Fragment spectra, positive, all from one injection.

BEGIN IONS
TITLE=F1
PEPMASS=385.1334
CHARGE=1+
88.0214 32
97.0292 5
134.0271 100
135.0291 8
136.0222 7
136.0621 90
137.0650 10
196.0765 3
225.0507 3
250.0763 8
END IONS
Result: S-adenosylhomocysteine, Nc1ncnc2c1ncn2C1OC(CSCCC(N)C(=O)O)C(O)C1O or a close isomer (C14H20N6O5S, [M+H]+). Class: 5'-deoxyribonucleosides. Retention 458 s.
Peak assignments: 136.0621: C5H6N5+; 136.0222: C7H6NS+; 134.0271: C4H8NO2S+; 97.0292: C5H5O2+; 88.0214: C3H6NS+
Chance of each structure for C14H20N6O5S [M+H]+: S-adenosylhomocysteine, Nc1ncnc2c1ncn2C1OC(CSCCC(N)C(=O)O)C(O)C1O, p=0.44; other, p=0.56

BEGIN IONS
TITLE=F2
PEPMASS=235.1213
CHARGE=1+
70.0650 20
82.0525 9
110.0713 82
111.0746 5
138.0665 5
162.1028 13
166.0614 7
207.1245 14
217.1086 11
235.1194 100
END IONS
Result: The ion is C11H15N4O2+. Class: Carboxylic acids and derivatives. Retention 461 s.
Peak assignments: 235.1194: C11H15N4O2+ precursor; 217.1086: C11H13N4O+ (H2O lost); 207.1245: C10H15N4O+ (CO lost); 166.0614: C7H8N3O2+ (C4H7N lost); 162.1028: C9H12N3+ (C2H3NO2 lost); 138.0665: C6H8N3O+ (C5H7NO lost); 110.0713: C5H8N3+ (C6H7NO2 lost); 70.0650: C4H8N+ (C7H7N3O2 lost)

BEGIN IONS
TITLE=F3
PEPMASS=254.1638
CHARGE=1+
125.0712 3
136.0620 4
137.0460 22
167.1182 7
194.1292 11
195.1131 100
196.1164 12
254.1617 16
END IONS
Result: Likely formula C11H19N5O2 ([M+H]+, ion C11H20N5O2+). Retention 462 s.
Peak assignments: 254.1617: C11H20N5O2+ precursor; 195.1131: C10H15N2O2+ (CH5N3 lost); 194.1292: C10H16N3O+ (CH4N2O lost); 167.1182: C9H15N2O+ (C2H5N3O lost); 137.0460: C5H5N4O+ (C6H15NO lost); 136.0620: C5H6N5+ (C6H14O2 lost)
Chance of each structure for C11H19N5O2 [M+H]+: Verpacamide A, NC(N)=NCCCC1NC(=O)C2CCCN2C1=O, p=0.42; other, p=0.58

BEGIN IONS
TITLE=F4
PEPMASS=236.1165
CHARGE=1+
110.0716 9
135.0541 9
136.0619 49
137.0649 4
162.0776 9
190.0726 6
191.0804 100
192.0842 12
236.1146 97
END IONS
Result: Best ion formula, uncertain: C10H14N5O2+. Retention 471 s.
Peak assignments: 236.1146: C10H14N5O2+ precursor; 190.0726: C8H8N5O+ (C2H6O lost); 162.0776: C7H8N5+ (C3H6O2 lost); 136.0619: C5H6N5+ (C5H8O2 lost); 110.0716: C5H8N3+ (C5H6N2O2 lost)

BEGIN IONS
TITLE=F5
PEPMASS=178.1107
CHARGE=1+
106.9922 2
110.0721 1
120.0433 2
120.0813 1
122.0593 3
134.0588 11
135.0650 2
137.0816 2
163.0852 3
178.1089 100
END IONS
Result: Likely formula C8H11N5 ([M+H]+, ion C8H12N5+). Class: Imidazopyrimidines. Retention 478 s.
Peak assignments: 178.1089: C8H12N5+ precursor; 163.0852: C7H9N5+•; 137.0816: C6H9N4+ (C2H3N lost); 134.0588: C6H6N4+•; 122.0593: C5H6N4+•; 120.0433: C5H4N4+•; 110.0721: C5H8N3+ (C3H4N2 lost)
Chance of each structure for C8H11N5 [M+H]+: N,N,9-trimethylpurin-6-amine, CN(C)c1ncnc2c1ncn2C, p=0.26; N,N,8-trimethyl-7H-purin-6-amine, Cc1nc2ncnc(N(C)C)c2[nH]1, p=0.10; N,N,2-trimethyl-7H-purin-6-amine, Cc1nc(N(C)C)c2[nH]cnc2n1, p=0.08; N,N,7-trimethylpurin-6-amine, CN(C)c1ncnc2ncn(C)c12 (in silico), p=0.03; other, p=0.53

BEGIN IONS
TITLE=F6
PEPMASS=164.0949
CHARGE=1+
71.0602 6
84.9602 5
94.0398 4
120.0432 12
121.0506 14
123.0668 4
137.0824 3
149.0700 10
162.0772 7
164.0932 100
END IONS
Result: Formula C7H9N5, ion [M+H]+. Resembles 6-dimethylaminopurine (CN(C)c1ncnc2nc[nH]c12) but not peak for peak; possibly an isomer. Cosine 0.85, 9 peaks. Retention 479 s.
Peak assignments: 164.0932: C7H10N5+ precursor; 149.0700: C6H7N5+•; 123.0668: C5H7N4+ (C2H3N lost); 121.0506: C5H5N4+ (C2H5N lost); 120.0432: C5H4N4+•; 94.0398: C4H4N3+ (C3H6N2 lost); 71.0602: C3H7N2+ (C4H3N3 lost)

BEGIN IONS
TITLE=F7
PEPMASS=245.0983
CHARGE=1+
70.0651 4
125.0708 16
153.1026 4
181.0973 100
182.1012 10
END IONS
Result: Likely formula C10H16N2O3S ([M+H]+, ion C10H17N2O3S+). Retention 500 s.
Peak assignments: 181.0973: C9H13N2O2+ (CH4OS lost); 153.1026: C8H13N2O+ (C2H4O2S lost); 125.0708: C6H9N2O+ (C4H8O2S lost); 70.0651: C4H8N+ (C6H9NO3S lost)
Chance of each structure for C10H16N2O3S [M+H]+: Cyclo(L-Pro-OMet), C[S+]([O-])CCC1NC(=O)C2CCCN2C1=O, p=0.37; other, p=0.63

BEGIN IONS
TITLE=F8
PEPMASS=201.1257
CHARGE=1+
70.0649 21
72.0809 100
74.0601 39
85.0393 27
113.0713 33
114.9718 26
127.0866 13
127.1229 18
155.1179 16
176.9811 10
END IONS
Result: Likely formula C9H16N2O3 ([M+H]+, ion C9H17N2O3+). Retention 501 s.
Peak assignments: 155.1179: C8H15N2O+ (CH2O2 lost); 127.1229: C7H15N2+ (C2H2O3 lost); 127.0866: C6H11N2O+ (C3H6O2 lost); 113.0713: C5H9N2O+ (C4H8O2 lost); 85.0393: C3H5N2O+ (C6H12O2 lost); 74.0601: C3H8NO+ (C6H9NO2 lost); 72.0809: C4H10N+ (C5H7NO3 lost); 70.0649: C4H8N+ (C5H9NO3 lost)
Chance of each structure for C9H16N2O3 [M+H]+: 3-[(1R)-1-hydroxyethyl]-6-propan-2-ylpiperazine-2,5-dione, CC(C)C1NC(=O)C(C(C)O)NC1=O, p=0.14; other, p=0.86

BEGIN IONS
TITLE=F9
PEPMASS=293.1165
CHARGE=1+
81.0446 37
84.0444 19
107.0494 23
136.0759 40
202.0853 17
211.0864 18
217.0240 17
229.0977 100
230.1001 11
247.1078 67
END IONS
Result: Likely formula C14H16N2O5 ([M+H]+, ion C14H17N2O5+). Retention 506 s.
Peak assignments: 247.1078: C13H15N2O3+ (CH2O2 lost); 229.0977: C13H13N2O2+ (CH2O2 + H2O lost); 211.0864: C13H11N2O+ (CH6O4 lost); 202.0853: C12H12NO2+ (C2H5NO3 lost); 136.0759: C8H10NO+ (C6H7NO4 lost); 107.0494: C7H7O+ (C7H10N2O4 lost); 84.0444: C4H6NO+; 81.0446: C4H5N2+
Chance of each structure for C14H16N2O5 [M+H]+: O=C(O)CCC1NC(=O)C(Cc2ccc(O)cc2)NC1=O (in silico), p=0.12; O=C(O)C1C=CCC2=NC3C(C(=O)O)C=CCC3(O)NC21, p=0.04; other, p=0.84

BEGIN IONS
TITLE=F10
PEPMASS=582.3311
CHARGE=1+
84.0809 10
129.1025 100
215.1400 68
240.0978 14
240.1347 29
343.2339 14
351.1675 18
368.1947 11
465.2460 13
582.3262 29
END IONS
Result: Likely formula C26H43N7O8 ([M+H]+, ion C26H44N7O8+). Retention 513 s.
Peak assignments: 582.3262: C26H44N7O8+ precursor; 368.1947: C16H26N5O5+; 351.1675: C16H23N4O5+; 343.2339: C16H31N4O4+; 240.1347: C11H18N3O3+; 215.1400: C10H19N2O3+; 129.1025: C6H13N2O+; 84.0809: C5H10N+

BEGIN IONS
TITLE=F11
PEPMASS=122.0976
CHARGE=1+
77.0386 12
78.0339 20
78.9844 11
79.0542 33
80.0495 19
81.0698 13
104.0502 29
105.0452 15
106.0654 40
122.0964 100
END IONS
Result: The ion is C8H12N+. Retention 525 s.
Peak assignments: 122.0964: C8H12N+ precursor; 106.0654: C7H8N+ (CH4 lost); 81.0698: C6H9+ (C2H3N lost); 80.0495: C5H6N+ (C3H6 lost); 79.0542: C6H7+ (C2H5N lost); 78.0339: C5H4N+ (C3H8 lost); 77.0386: C6H5+ (C2H7N lost)

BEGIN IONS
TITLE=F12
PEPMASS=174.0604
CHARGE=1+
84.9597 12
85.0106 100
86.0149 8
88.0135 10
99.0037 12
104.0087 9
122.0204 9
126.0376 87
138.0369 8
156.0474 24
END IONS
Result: Likely formula C7H11NO2S ([M+H]+, ion C7H12NO2S+). Retention 526 s.
Peak assignments: 156.0474: C7H10NOS+ (H2O lost); 138.0369: C7H8NS+ (2 H2O lost); 126.0376: C6H8NS+ (CH4O2 lost); 85.0106: C4H5S+ (C3H7NO2 lost)
Chance of each structure for C7H11NO2S [M+H]+: 2-[2-(2-hydroxyethyl)-1,3-thiazol-4-yl]ethanol, OCCc1csc(CCO)n1, p=0.31; 1-[2-(2-hydroxyethyl)-1,3-thiazol-4-yl]ethanol, CC(O)c1csc(CCO)n1, p=0.03; other, p=0.66

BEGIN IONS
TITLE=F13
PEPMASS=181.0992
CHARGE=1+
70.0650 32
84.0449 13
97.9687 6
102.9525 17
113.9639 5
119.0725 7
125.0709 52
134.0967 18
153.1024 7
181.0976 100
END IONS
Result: The ion is C9H13N2O2+. Retention 530 s.
Peak assignments: 181.0976: C9H13N2O2+ precursor; 153.1024: C8H13N2O+ (CO lost); 125.0709: C6H9N2O+ (C3H4O lost); 119.0725: C8H9N+•; 84.0449: C4H6NO+ (C5H7NO lost); 70.0650: C4H8N+ (C5H5NO2 lost)

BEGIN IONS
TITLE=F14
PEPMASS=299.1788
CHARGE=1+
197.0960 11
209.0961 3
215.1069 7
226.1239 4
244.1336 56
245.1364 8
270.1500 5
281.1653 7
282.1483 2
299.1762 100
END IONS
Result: The ion is C18H23N2O2+. Retention 533 s.
Peak assignments: 299.1762: C18H23N2O2+ precursor; 281.1653: C18H21N2O+ (H2O lost); 270.1500: C17H20NO2+ (CH3N lost); 244.1336: C15H18NO2+ (C3H5N lost); 226.1239: C15H16NO+ (C3H7NO lost); 215.1069: C14H15O2+ (C4H8N2 lost); 209.0961: C15H13O+ (C3H10N2O lost); 197.0960: C14H13O+ (C4H10N2O lost)

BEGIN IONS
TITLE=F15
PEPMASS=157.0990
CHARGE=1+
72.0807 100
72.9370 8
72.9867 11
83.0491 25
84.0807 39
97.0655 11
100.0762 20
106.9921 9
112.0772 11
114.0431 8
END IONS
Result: Likely formula C7H12N2O2 ([M+H]+, ion C7H13N2O2+). Retention 535 s.
Peak assignments: 100.0762: C5H10NO+ (C2H3NO lost); 97.0655: C6H9O+ (CH4N2O lost); 84.0807: C5H10N+ (C2H3NO2 lost); 83.0491: C5H7O+ (C2H6N2O lost); 72.0807: C4H10N+ (C3H3NO2 lost)
Chance of each structure for C7H12N2O2 [M+H]+: CC(C)C1NC(=O)CNC1=O, p=0.10; other, p=0.90

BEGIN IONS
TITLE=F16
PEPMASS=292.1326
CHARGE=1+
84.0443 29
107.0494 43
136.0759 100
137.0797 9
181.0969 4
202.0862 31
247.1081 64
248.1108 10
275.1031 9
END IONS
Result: The ion is C14H18N3O4+. Retention 537 s.
Peak assignments: 275.1031: C14H15N2O4+ (NH3 lost); 247.1081: C13H15N2O3+ (CH3NO lost); 202.0862: C12H12NO2+ (C2H6N2O2 lost); 181.0969: C9H13N2O2+ (C5H5NO2 lost); 136.0759: C8H10NO+ (C6H8N2O3 lost); 107.0494: C7H7O+ (C7H11N3O3 lost); 84.0443: C4H6NO+
Chance of each structure for C14H17N3O4 [M+H]+: NC(=O)CCC1NC(=O)C(Cc2ccc(O)cc2)NC1=O (in silico), p=0.12; other, p=0.88

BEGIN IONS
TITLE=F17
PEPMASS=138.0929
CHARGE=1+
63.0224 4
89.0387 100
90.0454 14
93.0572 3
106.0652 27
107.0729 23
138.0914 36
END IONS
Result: Likely formula C8H11NO ([M+H]+, ion C8H12NO+). Retention 542 s.
Peak assignments: 138.0914: C8H12NO+ precursor; 107.0729: C7H9N+•; 106.0652: C7H8N+ (CH4O lost); 90.0454: C7H6+•; 89.0387: C7H5+ (CH7NO lost)
Chance of each structure for C8H11NO [M+H]+: 4-(methoxymethyl)aniline, COCc1ccc(N)cc1, p=0.46; 3-(methoxymethyl)cyclohexa-2,5-dien-1-imine, COCC1=CC(=N)C=CC1, p=0.03; other, p=0.51

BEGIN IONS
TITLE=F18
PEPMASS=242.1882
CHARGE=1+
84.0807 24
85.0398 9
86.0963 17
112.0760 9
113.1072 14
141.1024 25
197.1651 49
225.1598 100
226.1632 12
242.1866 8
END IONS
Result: Likely formula C12H23N3O2 ([M+H]+, ion C12H24N3O2+). Retention 547 s.
Peak assignments: 242.1866: C12H24N3O2+ precursor; 225.1598: C12H21N2O2+ (NH3 lost); 197.1651: C11H21N2O+ (CH3NO lost); 141.1024: C7H13N2O+ (C5H11NO lost); 113.1072: C6H13N2+ (C6H11NO2 lost); 112.0760: C6H10NO+ (C6H14N2O lost); 86.0963: C5H12N+ (C7H12N2O2 lost); 85.0398: C3H5N2O+ (C9H19NO lost); 84.0807: C5H10N+ (C7H14N2O2 lost)
Chance of each structure for C12H23N3O2 [M+H]+: 3-(4-aminobutyl)-6-(2-methylpropyl)piperazine-2,5-dione, CC(C)CC1NC(=O)C(CCCCN)NC1=O, p=0.23; 3-(4-aminobutyl)-6-[(2S)-butan-2-yl]piperazine-2,5-dione, CCC(C)C1NC(=O)C(CCCCN)NC1=O (in silico), p=0.10; other, p=0.67

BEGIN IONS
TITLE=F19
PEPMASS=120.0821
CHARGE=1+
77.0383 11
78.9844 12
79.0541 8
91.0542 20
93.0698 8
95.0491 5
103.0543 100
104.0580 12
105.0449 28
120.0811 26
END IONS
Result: The ion is C8H10N+. Possibly formed in the source. Retention 554 s.
Peak assignments: 120.0811: C8H10N+ precursor; 103.0543: C8H7+ (NH3 lost); 93.0698: C7H9+ (HCN lost); 91.0542: C7H7+ (CH3N lost); 79.0541: C6H7+ (C2H3N lost); 77.0383: C6H5+ (C2H5N lost)

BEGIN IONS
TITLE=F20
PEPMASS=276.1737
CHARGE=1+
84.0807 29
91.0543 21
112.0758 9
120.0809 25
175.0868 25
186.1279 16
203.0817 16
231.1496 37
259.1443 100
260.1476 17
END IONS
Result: The ion is C15H22N3O2+. Retention 556 s.
Peak assignments: 259.1443: C15H19N2O2+ (NH3 lost); 231.1496: C14H19N2O+ (CH3NO lost); 203.0817: C11H11N2O2+ (C4H11N lost); 186.1279: C13H16N+ (C2H6N2O2 lost); 175.0868: C10H11N2O+ (C5H11NO lost); 120.0809: C8H10N+ (C7H12N2O2 lost); 112.0758: C6H10NO+ (C9H12N2O lost); 91.0543: C7H7+ (C8H15N3O2 lost); 84.0807: C5H10N+ (C10H12N2O2 lost)
Chance of each structure for C15H21N3O2 [M+H]+: 3-(4-aminobutyl)-6-benzylpiperazine-2,5-dione, NCCCCC1NC(=O)C(Cc2ccccc2)NC1=O, p=0.32; other, p=0.68

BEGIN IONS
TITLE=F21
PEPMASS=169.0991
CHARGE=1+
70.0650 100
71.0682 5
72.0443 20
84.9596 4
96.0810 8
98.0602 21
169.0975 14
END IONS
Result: The ion is C8H13N2O2+. Retention 559 s.
Peak assignments: 169.0975: C8H13N2O2+ precursor; 98.0602: C5H8NO+ (C3H5NO lost); 96.0810: C6H10N+ (C2H3NO2 lost); 72.0443: C3H6NO+ (C5H7NO lost); 70.0650: C4H8N+ (C4H5NO2 lost)

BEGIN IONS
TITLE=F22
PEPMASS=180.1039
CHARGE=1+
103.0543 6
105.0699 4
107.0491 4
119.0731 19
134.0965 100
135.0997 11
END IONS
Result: Likely formula C10H13NO2 ([M+H]+, ion C10H14NO2+). Retention 567 s.
Peak assignments: 134.0965: C9H12N+ (CH2O2 lost); 119.0731: C8H9N+•; 105.0699: C8H9+ (C2H5NO2 lost); 103.0543: C8H7+ (C2H7NO2 lost)
Chance of each structure for C10H13NO2 [M+H]+: N-Methylphenylalanine, CNC(Cc1ccccc1)C(=O)O, p=0.46; other, p=0.54

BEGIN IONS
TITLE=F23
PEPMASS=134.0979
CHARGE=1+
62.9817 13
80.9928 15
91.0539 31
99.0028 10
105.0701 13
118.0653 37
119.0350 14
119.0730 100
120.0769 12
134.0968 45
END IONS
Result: The ion is C9H12N+. Retention 567 s.
Peak assignments: 134.0968: C9H12N+ precursor; 119.0730: C8H9N+•; 118.0653: C8H8N+ (CH4 lost); 105.0701: C8H9+ (CH3N lost); 91.0539: C7H7+ (C2H5N lost)
Chance of each structure for C9H13NO [M+H-H2O]+: Halostachine, CNCC(O)c1ccccc1, p=0.22; other, p=0.78

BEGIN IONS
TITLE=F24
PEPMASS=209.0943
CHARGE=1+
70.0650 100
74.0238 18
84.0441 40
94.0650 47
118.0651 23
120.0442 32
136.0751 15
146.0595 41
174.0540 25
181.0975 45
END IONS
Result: The ion is C10H13N2O3+. Retention 575 s.
Peak assignments: 181.0975: C9H13N2O2+ (CO lost); 174.0540: C10H8NO2+ (H2O + NH3 lost); 146.0595: C9H8NO+ (CH5NO2 lost); 136.0751: C8H10NO+ (C2H3NO2 lost); 120.0442: C7H6NO+ (C3H7NO2 lost); 118.0651: C8H8N+ (C2H5NO3 lost); 94.0650: C6H8N+ (C4H5NO3 lost); 84.0441: C4H6NO+ (C6H7NO2 lost); 74.0238: C2H4NO2+ (C8H9NO lost); 70.0650: C4H8N+ (C6H5NO3 lost)

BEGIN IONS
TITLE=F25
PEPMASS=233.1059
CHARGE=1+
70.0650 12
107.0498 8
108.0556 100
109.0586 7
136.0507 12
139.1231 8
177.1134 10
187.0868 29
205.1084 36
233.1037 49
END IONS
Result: Likely formula C11H12N4O2 ([M+H]+, ion C11H13N4O2+). Retention 577 s.
Peak assignments: 233.1037: C11H13N4O2+ precursor; 205.1084: C10H13N4O+ (CO lost); 136.0507: C6H6N3O+ (C5H7NO lost); 108.0556: C5H6N3+ (C6H7NO2 lost); 107.0498: C7H7O+ (C4H6N4O lost); 70.0650: C4H8N+ (C7H5N3O2 lost)
Chance of each structure for C11H12N4O2 [M+H]+: O=C1C(=Cc2cnc[nH]2)N=C(O)C2CCCN12 (in silico), p=0.21; other, p=0.79

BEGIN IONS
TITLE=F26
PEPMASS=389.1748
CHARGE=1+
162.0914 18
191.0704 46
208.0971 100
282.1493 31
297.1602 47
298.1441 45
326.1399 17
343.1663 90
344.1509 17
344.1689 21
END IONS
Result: Likely formula C20H24N2O6 ([M+H]+, ion C20H25N2O6+). Retention 584 s.
Peak assignments: 344.1509: C19H22NO5+ (CH3NO lost); 343.1663: C19H23N2O4+ (CH2O2 lost); 326.1399: C19H20NO4+ (CH5NO2 lost); 298.1441: C18H20NO3+ (C2H5NO3 lost); 297.1602: C18H21N2O2+ (C2H4O4 lost); 282.1493: C18H20NO2+ (C2H5NO4 lost); 208.0971: C11H14NO3+ (C9H11NO3 lost); 191.0704: C11H11O3+ (C9H14N2O3 lost); 162.0914: C10H12NO+
Chance of each structure for C20H24N2O6 [M+H]+: NC(Cc1ccc(OCCOc2ccc(CC(N)C(=O)O)cc2)cc1)C(=O)O, p=0.14; other, p=0.86

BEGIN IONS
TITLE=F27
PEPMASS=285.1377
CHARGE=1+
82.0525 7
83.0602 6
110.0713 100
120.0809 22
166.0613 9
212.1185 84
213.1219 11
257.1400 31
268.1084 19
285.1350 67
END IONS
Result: The ion is C15H17N4O2+. Retention 590 s.
Peak assignments: 285.1350: C15H17N4O2+ precursor; 268.1084: C15H14N3O2+ (NH3 lost); 257.1400: C14H17N4O+ (CO lost); 212.1185: C13H14N3+ (C2H3NO2 lost); 166.0613: C7H8N3O2+ (C8H9N lost); 120.0809: C8H10N+ (C7H7N3O2 lost); 110.0713: C5H8N3+ (C10H9NO2 lost); 83.0602: C4H7N2+
Chance of each structure: CYCLO(-HIS-PHE), O=C1NC(Cc2cnc[nH]2)C(=O)NC1Cc1ccccc1 as [M+H]+, p=0.49; Phe-his, NC(Cc1ccccc1)C(=O)NC(Cc1cnc[nH]1)C(=O)O as [M+H-H2O]+, p=0.14; other, p=0.37

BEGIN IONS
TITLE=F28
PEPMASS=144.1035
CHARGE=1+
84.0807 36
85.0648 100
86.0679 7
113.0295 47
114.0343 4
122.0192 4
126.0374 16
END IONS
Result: The ion is C7H14NO2+. Retention 596 s.
Peak assignments: 85.0648: C5H9O+ (C2H5NO lost); 84.0807: C5H10N+ (C2H4O2 lost)

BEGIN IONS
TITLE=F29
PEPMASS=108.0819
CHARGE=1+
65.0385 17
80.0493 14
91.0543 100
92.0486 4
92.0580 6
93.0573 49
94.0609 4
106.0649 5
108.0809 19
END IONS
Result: Likely formula C7H9N ([M+H]+, ion C7H10N+). Retention 597 s.
Peak assignments: 108.0809: C7H10N+ precursor; 93.0573: C6H7N+•; 92.0486: C6H6N+ (CH4 lost); 91.0543: C7H7+ (NH3 lost); 80.0493: C5H6N+ (C2H4 lost); 65.0385: C5H5+ (C2H5N lost)
Chance of each structure for C7H9N [M+H]+: o-Toluidine, Cc1ccccc1N, p=0.17; 4-Methylaniline, Cc1ccc(N)cc1, p=0.13; other, p=0.70

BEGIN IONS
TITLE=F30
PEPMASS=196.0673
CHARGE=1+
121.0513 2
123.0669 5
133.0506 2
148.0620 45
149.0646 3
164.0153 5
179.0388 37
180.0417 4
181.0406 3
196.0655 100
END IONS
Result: Likely formula C7H9N5S ([M+H]+, ion C7H10N5S+). Retention 601 s.
Peak assignments: 196.0655: C7H10N5S+ precursor; 179.0388: C7H7N4S+ (NH3 lost); 164.0153: C6H4N4S+•; 148.0620: C6H6N5+ (CH4S lost); 133.0506: C6H5N4+ (CH5NS lost); 123.0669: C5H7N4+ (C2H3NS lost); 121.0513: C5H5N4+ (C2H5NS lost)
Chance of each structure for C7H9N5S [M+H]+: 8-methyl-2-methylsulfanyl-7H-purin-6-amine, CSc1nc(N)c2[nH]c(C)nc2n1, p=0.18; 9-methyl-2-methylsulfanylpurin-6-amine, CSc1nc(N)c2ncn(C)c2n1, p=0.07; 8-methyl-6-methylsulfanyl-5H-purin-2-amine, CSC1=NC(N)=NC2=NC(C)=NC21, p=0.04; other, p=0.71

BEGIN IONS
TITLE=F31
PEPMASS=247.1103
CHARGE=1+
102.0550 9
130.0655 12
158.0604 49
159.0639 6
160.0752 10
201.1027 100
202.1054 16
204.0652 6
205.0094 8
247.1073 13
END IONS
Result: Likely formula C13H14N2O3 ([M+H]+, ion C13H15N2O3+). Retention 606 s.
Peak assignments: 247.1073: C13H15N2O3+ precursor; 204.0652: C11H10NO3+ (C2H5N lost); 201.1027: C12H13N2O+ (CH2O2 lost); 160.0752: C10H10NO+ (C3H5NO2 lost); 158.0604: C10H8NO+ (C3H7NO2 lost); 130.0655: C9H8N+ (C4H7NO3 lost); 102.0550: C4H8NO2+ (C9H7NO lost)
Chance of each structure for C13H14N2O3 [M+H]+: CC1NC(C(=O)O)CC12C(=O)Nc1ccccc12 (in silico), p=0.10; CC1NC(C)C2(OC1=O)C(=O)Nc1ccccc12 (in silico), p=0.03; other, p=0.87

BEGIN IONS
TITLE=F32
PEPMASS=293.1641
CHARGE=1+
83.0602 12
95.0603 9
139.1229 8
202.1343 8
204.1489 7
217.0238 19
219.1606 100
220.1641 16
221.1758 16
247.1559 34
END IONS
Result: The ion is C14H21N4O3+. Retention 618 s.
Peak assignments: 247.1559: C13H19N4O+ (CH2O2 lost); 221.1758: C12H21N4+ (C2O3 lost); 219.1606: C12H19N4+ (C2H2O3 lost); 204.1489: C12H18N3+ (C2H3NO3 lost); 202.1343: C12H16N3+ (C2H5NO3 lost); 139.1229: C8H15N2+ (C6H6N2O3 lost); 95.0603: C5H7N2+ (C9H14N2O3 lost); 83.0602: C4H7N2+
Chance of each structure for C14H20N4O3 [M+H]+: CC(C)CC1NC=CN(C(Cc2cnc[nH]2)C(=O)O)C1=O (in silico), p=0.10; other, p=0.90

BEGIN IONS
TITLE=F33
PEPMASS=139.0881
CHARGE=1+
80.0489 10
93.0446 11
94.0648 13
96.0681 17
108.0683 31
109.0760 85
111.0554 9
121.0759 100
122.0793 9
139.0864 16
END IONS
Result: Likely formula C7H10N2O ([M+H]+, ion C7H11N2O+). Retention 634 s.
Peak assignments: 139.0864: C7H11N2O+ precursor; 121.0759: C7H9N2+ (H2O lost); 111.0554: C5H7N2O+ (C2H4 lost); 109.0760: C6H9N2+ (CH2O lost); 108.0683: C6H8N2+•; 94.0648: C6H8N+ (CH3NO lost); 93.0446: C5H5N2+ (C2H6O lost); 80.0489: C5H6N+ (C2H5NO lost)
Chance of each structure for C7H10N2O [M+H]+: 2-(3-methylpyrazin-2-yl)ethanol, Cc1nccnc1CCO, p=0.15; other, p=0.85

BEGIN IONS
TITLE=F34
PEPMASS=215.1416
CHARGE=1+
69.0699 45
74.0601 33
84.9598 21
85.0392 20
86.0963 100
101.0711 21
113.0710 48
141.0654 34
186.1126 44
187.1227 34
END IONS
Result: Likely formula C10H18N2O3 ([M+H]+, ion C10H19N2O3+). Retention 634 s.
Peak assignments: 186.1126: C9H16NO3+ (CH3N lost); 141.0654: C6H9N2O2+ (C4H10O lost); 113.0710: C5H9N2O+ (C5H10O2 lost); 101.0711: C4H9N2O+ (C6H10O2 lost); 86.0963: C5H12N+ (C5H7NO3 lost); 85.0392: C3H5N2O+ (C7H14O2 lost); 74.0601: C3H8NO+ (C7H11NO2 lost); 69.0699: C5H9+ (C5H10N2O3 lost)
Chance of each structure for C10H18N2O3 [M+H]+: 3-butan-2-yl-6-(1-hydroxyethyl)piperazine-2,5-dione, CCC(C)C1NC(=O)C(C(C)O)NC1=O (in silico), p=0.13; CC(C)CC1NC(=O)C(C(C)O)NC1=O, p=0.09; other, p=0.78

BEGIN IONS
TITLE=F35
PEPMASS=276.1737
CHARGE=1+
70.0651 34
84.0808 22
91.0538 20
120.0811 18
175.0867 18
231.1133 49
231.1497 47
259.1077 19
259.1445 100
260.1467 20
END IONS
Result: Best ion formula, uncertain: C15H22N3O2+. Retention 637 s.
Peak assignments: 259.1445: C15H19N2O2+ (NH3 lost); 231.1497: C14H19N2O+ (CH3NO lost); 231.1133: C13H15N2O2+ (C2H7N lost); 175.0867: C10H11N2O+ (C5H11NO lost); 120.0811: C8H10N+ (C7H12N2O2 lost); 91.0538: C7H7+ (C8H15N3O2 lost); 84.0808: C5H10N+ (C10H12N2O2 lost); 70.0651: C4H8N+
Chance of each structure for C15H21N3O2 [M+H]+: 3-(4-aminobutyl)-6-benzylpiperazine-2,5-dione, NCCCCC1NC(=O)C(Cc2ccccc2)NC1=O, p=0.53; other, p=0.47

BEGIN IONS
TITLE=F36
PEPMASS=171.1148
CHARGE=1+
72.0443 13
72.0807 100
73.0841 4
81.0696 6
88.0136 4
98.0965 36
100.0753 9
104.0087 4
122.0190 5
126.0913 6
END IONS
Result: The ion is C8H15N2O2+. Retention 643 s.
Peak assignments: 126.0913: C7H12NO+ (CH3NO lost); 100.0753: C5H10NO+ (C3H5NO lost); 98.0965: C6H12N+ (C2H3NO2 lost); 81.0696: C6H9+ (C2H6N2O2 lost); 72.0807: C4H10N+ (C4H5NO2 lost); 72.0443: C3H6NO+ (C5H9NO lost)

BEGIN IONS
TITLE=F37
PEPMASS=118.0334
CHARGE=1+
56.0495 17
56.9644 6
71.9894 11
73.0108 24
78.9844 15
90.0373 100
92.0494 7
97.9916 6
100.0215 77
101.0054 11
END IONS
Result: Likely formula C4H7NOS ([M+H]+, ion C4H8NOS+). Retention 646 s.
Peak assignments: 101.0054: C4H5OS+ (NH3 lost); 100.0215: C4H6NS+ (H2O lost); 90.0373: C3H8NS+ (CO lost); 73.0108: C3H5S+ (CH3NO lost); 71.9894: C2H2NS+ (C2H6O lost); 56.0495: C3H6N+ (CH2OS lost)

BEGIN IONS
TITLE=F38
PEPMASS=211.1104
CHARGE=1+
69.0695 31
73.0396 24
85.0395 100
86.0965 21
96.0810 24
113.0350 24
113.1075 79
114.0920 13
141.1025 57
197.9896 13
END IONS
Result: The ion is C10H15N2O3+. Retention 651 s.
Peak assignments: 141.1025: C7H13N2O+ (C3H2O2 lost); 114.0920: C6H12NO+ (C4H3NO2 lost); 113.1075: C6H13N2+ (C4H2O3 lost); 113.0350: C4H5N2O2+ (C6H10O lost); 96.0810: C6H10N+ (C4H5NO3 lost); 86.0965: C5H12N+ (C5H3NO3 lost); 85.0395: C3H5N2O+ (C7H10O2 lost); 73.0396: C2H5N2O+ (C8H10O2 lost); 69.0695: C5H9+ (C5H6N2O3 lost)

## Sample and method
Species: Nocardia
MS platform: maXis
Preparation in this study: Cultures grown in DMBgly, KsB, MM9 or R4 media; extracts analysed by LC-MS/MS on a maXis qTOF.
Sample metadata: strain: IFM0406; medium: MM9
Data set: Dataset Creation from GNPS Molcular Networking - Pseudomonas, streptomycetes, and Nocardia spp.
